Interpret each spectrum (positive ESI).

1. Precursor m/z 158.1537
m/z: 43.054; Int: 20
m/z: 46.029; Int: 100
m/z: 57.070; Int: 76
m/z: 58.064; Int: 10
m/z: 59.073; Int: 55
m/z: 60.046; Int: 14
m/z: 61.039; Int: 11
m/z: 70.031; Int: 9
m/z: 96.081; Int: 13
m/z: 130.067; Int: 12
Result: C9H20NO+; most likely C9H19NO as [M+H]+. No structure assigned. tR 2.5 min.

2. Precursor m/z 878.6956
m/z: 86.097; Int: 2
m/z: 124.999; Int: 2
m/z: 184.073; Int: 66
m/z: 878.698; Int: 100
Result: Level 3: PC O-44:5 | C52H96NO7P | [M+H]+. tR 3.2 min.

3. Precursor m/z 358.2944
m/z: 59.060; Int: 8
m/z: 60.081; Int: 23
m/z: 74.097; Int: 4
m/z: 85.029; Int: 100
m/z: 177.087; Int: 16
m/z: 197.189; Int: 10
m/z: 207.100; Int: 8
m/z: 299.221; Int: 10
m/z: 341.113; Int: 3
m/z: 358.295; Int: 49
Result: Level 3: CAR 13:0 | C20H39NO4 | [M+H]+. tR 3.2 min.

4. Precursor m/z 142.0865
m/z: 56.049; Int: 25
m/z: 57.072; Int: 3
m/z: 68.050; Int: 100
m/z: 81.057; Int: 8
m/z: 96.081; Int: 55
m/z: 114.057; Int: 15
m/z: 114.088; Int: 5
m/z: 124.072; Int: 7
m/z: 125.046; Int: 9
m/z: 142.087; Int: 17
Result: Ion formula C7H12NO2+; adduct and structure open. tR 4.3 min.

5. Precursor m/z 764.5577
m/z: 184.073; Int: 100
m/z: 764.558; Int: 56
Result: Lipid: PC O-36:6 (C44H78NO7P, [M+H]+). Only the total of carbons and double bonds is known. tR 3.5 min.

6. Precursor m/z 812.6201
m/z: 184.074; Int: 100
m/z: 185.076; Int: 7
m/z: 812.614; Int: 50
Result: Fragments are those of a phosphatidylcholine. Mass fits PC 38:3, C46H86NO8P, as [M+H]+. Sum composition; the individual chains are not resolved. tR 1.5 min.

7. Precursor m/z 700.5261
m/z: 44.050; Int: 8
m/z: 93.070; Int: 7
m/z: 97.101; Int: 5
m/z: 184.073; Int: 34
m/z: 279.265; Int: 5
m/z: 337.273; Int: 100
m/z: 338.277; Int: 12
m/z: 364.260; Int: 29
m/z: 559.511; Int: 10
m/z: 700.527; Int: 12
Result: Ion formula C39H75NO7P+; adduct and structure open. tR 4.2 min.

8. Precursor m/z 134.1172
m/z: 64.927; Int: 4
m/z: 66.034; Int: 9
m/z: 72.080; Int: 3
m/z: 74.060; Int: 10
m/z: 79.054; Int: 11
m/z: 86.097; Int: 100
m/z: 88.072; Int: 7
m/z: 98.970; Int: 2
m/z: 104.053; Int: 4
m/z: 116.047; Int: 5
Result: C6H16NO2+; most likely C6H15NO2 as [M+H]+. No structure assigned. tR 2.2 min.

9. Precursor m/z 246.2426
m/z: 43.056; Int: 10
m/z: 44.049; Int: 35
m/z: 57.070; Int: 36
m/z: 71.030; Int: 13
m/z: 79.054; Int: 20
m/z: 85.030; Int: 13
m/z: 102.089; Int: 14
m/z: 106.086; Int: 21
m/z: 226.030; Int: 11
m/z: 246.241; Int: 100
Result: Fragment formulas: 106.086 C4H12NO2+, 79.054 C6H7+, 57.070 C4H9+, 44.049 C2H6N+. Ion formula C14H32NO2+; adduct and structure open. tR 2.8 min.
Structure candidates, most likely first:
  Myristic acid, CCCCCCCCCCCCCC(=O)O as [M+NH4]+ (10%)
  2-[decyl(2-hydroxyethyl)amino]ethanol, CCCCCCCCCCN(CCO)CCO as [M+H]+ (9%)
  something else (81%)

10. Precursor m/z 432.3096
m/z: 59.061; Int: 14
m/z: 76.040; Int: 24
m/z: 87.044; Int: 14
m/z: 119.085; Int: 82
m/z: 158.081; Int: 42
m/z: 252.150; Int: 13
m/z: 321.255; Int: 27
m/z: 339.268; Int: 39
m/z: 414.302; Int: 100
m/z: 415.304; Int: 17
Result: Fragments: 414.302 C26H40NO3+, 119.085 C9H11+. Ion formula C26H42NO4+; adduct and structure open. Likely class: Steroids and steroid derivatives. tR 4.3 min.

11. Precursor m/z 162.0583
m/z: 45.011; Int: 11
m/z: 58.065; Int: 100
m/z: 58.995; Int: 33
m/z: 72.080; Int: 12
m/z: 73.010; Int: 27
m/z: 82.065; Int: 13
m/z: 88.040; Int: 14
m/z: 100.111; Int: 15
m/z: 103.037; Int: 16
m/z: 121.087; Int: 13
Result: Main product ions: 88.040 C3H6NO2+, 82.065 C5H8N+, 73.010 C3H5S+, 72.080 C4H10N+, 58.995 C2H3S+, 58.065 C3H8N+. C6H12NO2S+; most likely C6H11NO2S as [M+H]+. No structure assigned. tR 3.2 min.
Structure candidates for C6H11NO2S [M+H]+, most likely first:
  CC1(C)NC(C(=O)O)CS1 (21%)
  2-ethyl-1,3-thiazolidine-4-carboxylic acid, CCC1NC(C(=O)O)CS1 (7%)
  6-methylthiomorpholine-3-carboxylic acid, CC1CNC(C(=O)O)CS1 (4%)
  something else (68%)

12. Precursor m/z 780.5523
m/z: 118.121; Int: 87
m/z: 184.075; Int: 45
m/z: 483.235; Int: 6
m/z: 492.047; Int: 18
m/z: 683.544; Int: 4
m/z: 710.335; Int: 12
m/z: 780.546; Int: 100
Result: Lipid: PC 36:5 (C44H78NO8P, [M+H]+). tR 2.4 min.

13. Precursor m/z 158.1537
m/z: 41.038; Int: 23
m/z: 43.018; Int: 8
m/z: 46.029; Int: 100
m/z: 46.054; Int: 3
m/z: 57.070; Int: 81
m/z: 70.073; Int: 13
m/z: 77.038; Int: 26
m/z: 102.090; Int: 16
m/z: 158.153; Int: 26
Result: C9H20NO+; most likely C9H19NO as [M+H]+. No structure assigned. tR 1.7 min.

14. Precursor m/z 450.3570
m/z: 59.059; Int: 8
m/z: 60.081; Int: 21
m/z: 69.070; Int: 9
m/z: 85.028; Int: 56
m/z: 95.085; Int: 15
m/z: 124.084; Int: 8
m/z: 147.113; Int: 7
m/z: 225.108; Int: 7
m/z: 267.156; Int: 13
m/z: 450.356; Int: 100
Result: Assigned ions: 95.085 C7H11+, 85.028 C4H5O2+, 69.070 C5H9+, 60.081 C3H10N+. Lipid: CAR 20:3 (C27H47NO4, [M+H]+). tR 2.9 min.

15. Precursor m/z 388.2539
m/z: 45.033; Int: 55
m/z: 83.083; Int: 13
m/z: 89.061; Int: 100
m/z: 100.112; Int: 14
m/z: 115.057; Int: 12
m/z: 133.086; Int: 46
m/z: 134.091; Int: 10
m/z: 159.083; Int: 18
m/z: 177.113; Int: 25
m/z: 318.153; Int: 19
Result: Fragment formulas: 133.086 C6H13O3+, 89.061 C4H9O2+, 45.033 C2H5O+. Ion formula C16H38NO9+; adduct and structure open. tR 4.7 min.

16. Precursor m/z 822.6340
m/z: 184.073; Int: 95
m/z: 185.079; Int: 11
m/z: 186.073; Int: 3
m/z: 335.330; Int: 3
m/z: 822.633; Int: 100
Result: Level 3: PC O-40:5 | C48H88NO7P | [M+H]+. Sum composition; the individual chains are not resolved. tR 3.3 min.

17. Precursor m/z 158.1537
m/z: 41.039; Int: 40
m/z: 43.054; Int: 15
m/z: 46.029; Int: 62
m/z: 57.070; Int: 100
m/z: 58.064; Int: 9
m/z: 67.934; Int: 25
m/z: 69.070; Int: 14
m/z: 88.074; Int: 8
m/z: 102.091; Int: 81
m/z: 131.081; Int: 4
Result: C9H20NO+; most likely C9H19NO as [M+H]+. No structure assigned. Likely class: Carboxylic acids and derivatives. tR 3.1 min.

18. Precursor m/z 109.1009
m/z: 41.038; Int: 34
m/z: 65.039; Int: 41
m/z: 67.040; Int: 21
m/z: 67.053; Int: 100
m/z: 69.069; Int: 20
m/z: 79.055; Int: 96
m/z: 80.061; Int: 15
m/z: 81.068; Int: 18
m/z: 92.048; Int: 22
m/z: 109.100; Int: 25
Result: Ion formula C8H13+; adduct and structure open. tR 2.0 min.

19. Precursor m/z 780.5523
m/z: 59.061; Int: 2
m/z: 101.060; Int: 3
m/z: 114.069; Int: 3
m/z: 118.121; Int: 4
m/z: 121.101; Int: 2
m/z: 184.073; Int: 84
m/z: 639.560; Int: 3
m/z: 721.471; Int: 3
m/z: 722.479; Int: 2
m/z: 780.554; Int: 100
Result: Peaks explained: 184.073 C5H15NO4P+, 101.060 C5H9O2+. PC 36:5, C44H78NO8P, [M+H]+; phosphatidylcholine by its class-specific fragments. tR 4.3 min.

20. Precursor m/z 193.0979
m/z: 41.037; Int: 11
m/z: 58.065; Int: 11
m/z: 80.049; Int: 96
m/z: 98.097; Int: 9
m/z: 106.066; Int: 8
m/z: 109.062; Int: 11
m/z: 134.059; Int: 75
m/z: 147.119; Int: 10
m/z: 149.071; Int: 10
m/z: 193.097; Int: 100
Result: Main product ions: 149.071 C8H9N2O+, 134.059 C8H8NO+, 106.066 C7H8N+, 80.049 C5H6N+, 58.065 C3H8N+. [M+H]+ of C10H12N2O2. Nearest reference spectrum 3-Hydroxycotinine, CN1C(=O)C(O)CC1c1cccnc1; the fit is partial, so an isomer is as likely. tR 1.8 min.

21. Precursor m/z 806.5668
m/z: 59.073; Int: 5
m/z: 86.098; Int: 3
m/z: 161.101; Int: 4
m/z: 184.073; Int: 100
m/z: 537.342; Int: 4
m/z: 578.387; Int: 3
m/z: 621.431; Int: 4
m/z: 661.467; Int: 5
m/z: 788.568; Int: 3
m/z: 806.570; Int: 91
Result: [M+H]+ of PC 38:6, C46H80NO8P (rule-based lipid annotation). tR 4.1 min.

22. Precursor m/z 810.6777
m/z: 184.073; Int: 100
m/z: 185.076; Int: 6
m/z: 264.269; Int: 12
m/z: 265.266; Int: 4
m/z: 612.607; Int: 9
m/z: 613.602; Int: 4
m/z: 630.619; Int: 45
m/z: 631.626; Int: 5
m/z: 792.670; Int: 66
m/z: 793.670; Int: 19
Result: No confident match or formula. tR 1.7 min.

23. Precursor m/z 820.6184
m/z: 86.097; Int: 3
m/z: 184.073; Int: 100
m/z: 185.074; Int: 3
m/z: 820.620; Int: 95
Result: Lipid: PC O-40:6 (C48H86NO7P, [M+H]+). tR 3.5 min.

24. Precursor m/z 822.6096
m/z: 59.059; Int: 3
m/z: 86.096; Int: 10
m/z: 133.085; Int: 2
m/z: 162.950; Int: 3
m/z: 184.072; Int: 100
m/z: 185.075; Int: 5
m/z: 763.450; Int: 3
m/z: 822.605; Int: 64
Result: Main product ions: 184.072 C5H15NO4P+, 86.096 C5H12N+. Tentative composition C47H85NO8P+. tR 3.7 min.

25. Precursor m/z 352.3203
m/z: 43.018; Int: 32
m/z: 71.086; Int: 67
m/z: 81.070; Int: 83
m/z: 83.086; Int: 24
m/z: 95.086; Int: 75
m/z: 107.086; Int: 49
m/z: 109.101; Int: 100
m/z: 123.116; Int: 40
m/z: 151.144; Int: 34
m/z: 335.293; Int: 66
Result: Tentative composition C22H42NO2+. tR 2.7 min.

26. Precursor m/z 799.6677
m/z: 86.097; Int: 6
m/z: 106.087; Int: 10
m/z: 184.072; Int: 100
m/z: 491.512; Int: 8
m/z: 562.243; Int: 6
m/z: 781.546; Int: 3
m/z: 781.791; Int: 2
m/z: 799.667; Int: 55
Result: sphingomyelin; SM 41:2;O2; C46H91N2O6P; [M+H]+. tR 1.2 min.

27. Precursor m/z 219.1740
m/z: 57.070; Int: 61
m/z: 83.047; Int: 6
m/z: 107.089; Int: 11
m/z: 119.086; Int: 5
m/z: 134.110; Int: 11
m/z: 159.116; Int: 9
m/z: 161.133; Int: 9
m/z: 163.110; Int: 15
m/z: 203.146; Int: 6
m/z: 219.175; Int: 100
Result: Ion formula C15H23O+; adduct and structure open. tR 4.4 min.

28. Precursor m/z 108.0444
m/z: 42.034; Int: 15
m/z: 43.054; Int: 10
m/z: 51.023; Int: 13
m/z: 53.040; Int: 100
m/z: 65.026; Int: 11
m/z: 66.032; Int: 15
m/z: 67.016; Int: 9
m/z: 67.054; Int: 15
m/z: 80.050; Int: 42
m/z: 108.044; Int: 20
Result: Ion formula C6H6NO+; adduct and structure open. tR 1.9 min.

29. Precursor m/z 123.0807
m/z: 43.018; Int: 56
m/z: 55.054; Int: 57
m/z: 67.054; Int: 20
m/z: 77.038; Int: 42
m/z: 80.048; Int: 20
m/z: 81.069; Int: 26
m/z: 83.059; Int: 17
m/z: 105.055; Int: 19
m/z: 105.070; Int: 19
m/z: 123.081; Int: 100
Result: Assigned ions: 105.070 C8H9+, 81.069 C6H9+, 77.038 C6H5+, 67.054 C5H7+, 55.054 C4H7+, 43.018 C2H3O+. Ion formula C8H11O+; adduct and structure open. Possibly formed in the source. tR 3.1 min.

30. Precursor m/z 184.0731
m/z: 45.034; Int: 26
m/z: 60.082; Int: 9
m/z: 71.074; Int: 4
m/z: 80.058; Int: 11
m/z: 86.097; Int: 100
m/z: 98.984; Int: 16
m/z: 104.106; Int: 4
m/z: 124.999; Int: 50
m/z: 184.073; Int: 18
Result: Ion formula C5H15NO4P+; adduct and structure open. tR 3.8 min.

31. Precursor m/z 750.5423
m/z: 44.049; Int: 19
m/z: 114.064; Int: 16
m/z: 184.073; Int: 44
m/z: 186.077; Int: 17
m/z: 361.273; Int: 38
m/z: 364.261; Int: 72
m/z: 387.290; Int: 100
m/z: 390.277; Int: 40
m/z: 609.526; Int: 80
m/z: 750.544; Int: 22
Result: Ion formula C43H77NO7P+; adduct and structure open. tR 4.0 min.

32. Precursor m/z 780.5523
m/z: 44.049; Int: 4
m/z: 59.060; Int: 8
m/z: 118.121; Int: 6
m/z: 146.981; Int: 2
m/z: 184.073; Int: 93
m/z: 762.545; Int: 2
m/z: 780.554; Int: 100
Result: C44H79NO8P+; most likely C44H78NO8P as [M+H]+. No structure assigned. tR 4.3 min.

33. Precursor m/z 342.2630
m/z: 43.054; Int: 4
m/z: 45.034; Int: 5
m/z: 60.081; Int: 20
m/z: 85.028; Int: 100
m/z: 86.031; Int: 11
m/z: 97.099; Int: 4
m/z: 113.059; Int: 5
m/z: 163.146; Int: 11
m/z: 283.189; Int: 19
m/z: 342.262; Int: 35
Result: Fragment formulas: 283.189 C16H27O4+, 85.028 C4H5O2+, 60.081 C3H10N+, 45.034 C2H5O+. acylcarnitine; CAR 12:1; C19H35NO4; [M+H]+. tR 3.6 min.

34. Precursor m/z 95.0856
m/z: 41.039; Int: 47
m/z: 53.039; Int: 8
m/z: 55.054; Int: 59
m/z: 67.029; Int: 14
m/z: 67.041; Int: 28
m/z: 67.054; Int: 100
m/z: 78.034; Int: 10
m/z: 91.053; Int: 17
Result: Ion formula C7H11+; adduct and structure open. tR 1.9 min.

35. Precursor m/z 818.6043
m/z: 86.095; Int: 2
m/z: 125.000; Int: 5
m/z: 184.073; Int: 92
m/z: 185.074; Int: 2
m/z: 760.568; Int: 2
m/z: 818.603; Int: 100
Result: Assigned ions: 184.073 C5H15NO4P+, 125.000 C2H6O4P+. Level 3: PC O-40:7 | C48H84NO7P | [M+H]+. tR 3.5 min.

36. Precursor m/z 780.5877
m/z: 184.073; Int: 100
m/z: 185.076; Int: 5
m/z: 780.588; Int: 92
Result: Ion formula C45H83NO7P+; adduct and structure open. tR 3.4 min.

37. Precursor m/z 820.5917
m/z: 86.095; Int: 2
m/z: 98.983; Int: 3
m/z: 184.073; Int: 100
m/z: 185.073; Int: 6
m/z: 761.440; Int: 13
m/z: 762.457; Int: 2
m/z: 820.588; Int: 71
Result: C47H83NO8P+; most likely C47H82NO8P as [M+H]+. No structure assigned. tR 3.7 min.

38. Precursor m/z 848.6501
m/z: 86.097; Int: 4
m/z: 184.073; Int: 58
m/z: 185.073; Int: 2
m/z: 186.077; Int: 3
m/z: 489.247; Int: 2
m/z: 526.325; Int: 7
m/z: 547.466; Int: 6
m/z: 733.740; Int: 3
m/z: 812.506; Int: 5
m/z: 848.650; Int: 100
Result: Peaks explained: 526.325 C28H49NO6P+, 184.073 C5H15NO4P+, 86.097 C5H12N+. Level 3: PC O-42:6 | C50H90NO7P | [M+H]+. tR 3.2 min.

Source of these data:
Species: Homo sapiens
Acquired on: 6545 Q-TOF LC/MS
Sample metadata: dose: 2 uL injection
Data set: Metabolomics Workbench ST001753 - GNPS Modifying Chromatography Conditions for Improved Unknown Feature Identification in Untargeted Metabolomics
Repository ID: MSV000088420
